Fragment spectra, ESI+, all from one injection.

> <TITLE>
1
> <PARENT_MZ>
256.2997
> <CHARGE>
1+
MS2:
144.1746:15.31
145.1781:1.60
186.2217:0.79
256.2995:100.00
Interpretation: Ion formula C17H38N+; adduct and structure open. Class: Organonitrogen compounds. RT 10.8 min.
Peak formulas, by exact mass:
256.2995 precursor
186.2217 C12H28N+ loss of C5H10
144.1746 C9H22N+ loss of C8H16

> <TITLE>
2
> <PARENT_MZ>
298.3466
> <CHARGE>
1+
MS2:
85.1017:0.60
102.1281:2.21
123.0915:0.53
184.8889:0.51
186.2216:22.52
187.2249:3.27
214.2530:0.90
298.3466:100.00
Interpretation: Ion formula C20H44N+; adduct and structure open. Class: Organonitrogen compounds. RT 10.9 min.
Peak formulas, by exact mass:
298.3466 precursor
186.2216 C12H28N+ loss of C8H16
102.1281 C6H16N+ loss of C14H28

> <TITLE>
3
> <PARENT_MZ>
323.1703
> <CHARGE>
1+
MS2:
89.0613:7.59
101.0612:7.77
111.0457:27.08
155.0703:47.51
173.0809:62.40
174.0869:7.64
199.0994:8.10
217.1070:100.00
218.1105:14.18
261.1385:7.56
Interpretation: Ion formula C14H27O8+; adduct and structure open. Class: Fatty Acyls. RT 11.1 min.
Peak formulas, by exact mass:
217.1070 C10H17O5+ loss of C4H10O3
173.0809 C8H13O4+ loss of C6H14O4
111.0457 C6H7O2+
101.0612 C5H9O2+
89.0613 C4H9O2+

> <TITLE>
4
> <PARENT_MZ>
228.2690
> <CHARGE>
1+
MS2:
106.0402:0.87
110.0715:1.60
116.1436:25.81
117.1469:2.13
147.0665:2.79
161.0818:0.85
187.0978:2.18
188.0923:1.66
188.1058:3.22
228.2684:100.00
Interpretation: Ion formula C15H34N+; adduct and structure open. Class: Organonitrogen compounds. RT 10.7 min.
Peak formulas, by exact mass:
228.2684 precursor
116.1436 C7H18N+ loss of C8H16

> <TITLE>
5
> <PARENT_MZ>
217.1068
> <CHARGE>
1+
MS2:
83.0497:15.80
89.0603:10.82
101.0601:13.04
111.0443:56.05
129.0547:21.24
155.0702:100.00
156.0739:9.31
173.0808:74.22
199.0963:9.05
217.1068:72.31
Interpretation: Ion formula C10H17O5+; adduct and structure open. RT 11.0 min.
Peak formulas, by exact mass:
217.1068 precursor
199.0963 C10H15O4+ loss of H2O
173.0808 C8H13O4+ loss of C2H4O
129.0547 C6H9O3+ loss of C4H8O2
111.0443 C6H7O2+ loss of C4H10O3
101.0601 C5H9O2+ loss of C5H8O3
89.0603 C4H9O2+ loss of C6H8O3
83.0497 C5H7O+ loss of C5H10O4

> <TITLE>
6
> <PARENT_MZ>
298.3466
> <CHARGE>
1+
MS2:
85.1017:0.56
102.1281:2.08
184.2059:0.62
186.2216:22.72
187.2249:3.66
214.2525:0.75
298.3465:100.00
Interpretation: Ion formula C20H44N+; adduct and structure open. Class: Organonitrogen compounds. RT 10.8 min.
Peak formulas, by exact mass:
298.3465 precursor
186.2216 C12H28N+ loss of C8H16
102.1281 C6H16N+ loss of C14H28

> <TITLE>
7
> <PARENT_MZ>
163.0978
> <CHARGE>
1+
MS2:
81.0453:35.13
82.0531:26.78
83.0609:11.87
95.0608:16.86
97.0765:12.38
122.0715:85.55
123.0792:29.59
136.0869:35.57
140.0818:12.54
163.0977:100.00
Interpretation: Ion formula C8H11N4+; adduct and structure open. RT 10.7 min.
Peak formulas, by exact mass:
163.0977 precursor
136.0869 C7H10N3+ loss of HCN
122.0715 C6H8N3+ loss of C2H3N
97.0765 C5H9N2+ loss of C3H2N2
95.0608 C5H7N2+ loss of C3H4N2
83.0609 C4H7N2+ loss of C4H4N2
81.0453 C4H5N2+ loss of C4H6N2

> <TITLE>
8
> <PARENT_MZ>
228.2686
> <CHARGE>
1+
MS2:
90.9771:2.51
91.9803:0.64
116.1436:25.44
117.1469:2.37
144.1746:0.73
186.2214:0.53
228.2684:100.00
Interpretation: Ion formula C15H34N+; adduct and structure open. Class: Organonitrogen compounds. RT 10.8 min.
Peak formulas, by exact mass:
228.2684 precursor
116.1436 C7H18N+ loss of C8H16

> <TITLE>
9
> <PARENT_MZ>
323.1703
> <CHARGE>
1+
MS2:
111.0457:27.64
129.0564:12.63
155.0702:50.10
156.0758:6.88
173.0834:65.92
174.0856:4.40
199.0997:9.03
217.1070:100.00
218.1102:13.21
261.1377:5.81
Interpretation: Ion formula C14H27O8+; adduct and structure open. Class: Fatty Acyls. RT 11.2 min.
Peak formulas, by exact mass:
217.1070 C10H17O5+ loss of C4H10O3
129.0564 C6H9O3+ loss of C8H18O5
111.0457 C6H7O2+

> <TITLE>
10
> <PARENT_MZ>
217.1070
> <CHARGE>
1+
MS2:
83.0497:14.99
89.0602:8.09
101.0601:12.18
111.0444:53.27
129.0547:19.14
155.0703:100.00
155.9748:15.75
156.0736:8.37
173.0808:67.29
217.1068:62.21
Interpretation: Ion formula C10H17O5+; adduct and structure open. RT 11.1 min.
Peak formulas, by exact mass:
217.1068 precursor
173.0808 C8H13O4+ loss of C2H4O
129.0547 C6H9O3+ loss of C4H8O2
111.0444 C6H7O2+ loss of C4H10O3
101.0601 C5H9O2+ loss of C5H8O3
89.0602 C4H9O2+ loss of C6H8O3
83.0497 C5H7O+ loss of C5H10O4

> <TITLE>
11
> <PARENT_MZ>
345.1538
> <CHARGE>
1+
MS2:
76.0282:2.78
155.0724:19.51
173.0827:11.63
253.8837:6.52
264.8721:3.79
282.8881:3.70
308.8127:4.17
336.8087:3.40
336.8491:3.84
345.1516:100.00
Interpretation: Ion formula C16H25O8+; adduct and structure open. Another ion of the same compound would help confirm this. RT 11.3 min.
Peak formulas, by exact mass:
345.1516 precursor
173.0827 C8H13O4+ loss of C8H12O4

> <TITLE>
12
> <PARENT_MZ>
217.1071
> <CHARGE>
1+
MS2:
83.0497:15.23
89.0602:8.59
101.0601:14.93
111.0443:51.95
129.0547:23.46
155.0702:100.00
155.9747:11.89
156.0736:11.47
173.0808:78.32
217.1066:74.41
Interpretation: Ion formula C10H17O5+; adduct and structure open. RT 11.2 min.
Peak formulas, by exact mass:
217.1066 precursor
173.0808 C8H13O4+ loss of C2H4O
129.0547 C6H9O3+ loss of C4H8O2
111.0443 C6H7O2+ loss of C4H10O3
101.0601 C5H9O2+ loss of C5H8O3
89.0602 C4H9O2+ loss of C6H8O3
83.0497 C5H7O+ loss of C5H10O4

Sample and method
Organism or sample type: Homo sapiens
MS platform: Q Exactive
Study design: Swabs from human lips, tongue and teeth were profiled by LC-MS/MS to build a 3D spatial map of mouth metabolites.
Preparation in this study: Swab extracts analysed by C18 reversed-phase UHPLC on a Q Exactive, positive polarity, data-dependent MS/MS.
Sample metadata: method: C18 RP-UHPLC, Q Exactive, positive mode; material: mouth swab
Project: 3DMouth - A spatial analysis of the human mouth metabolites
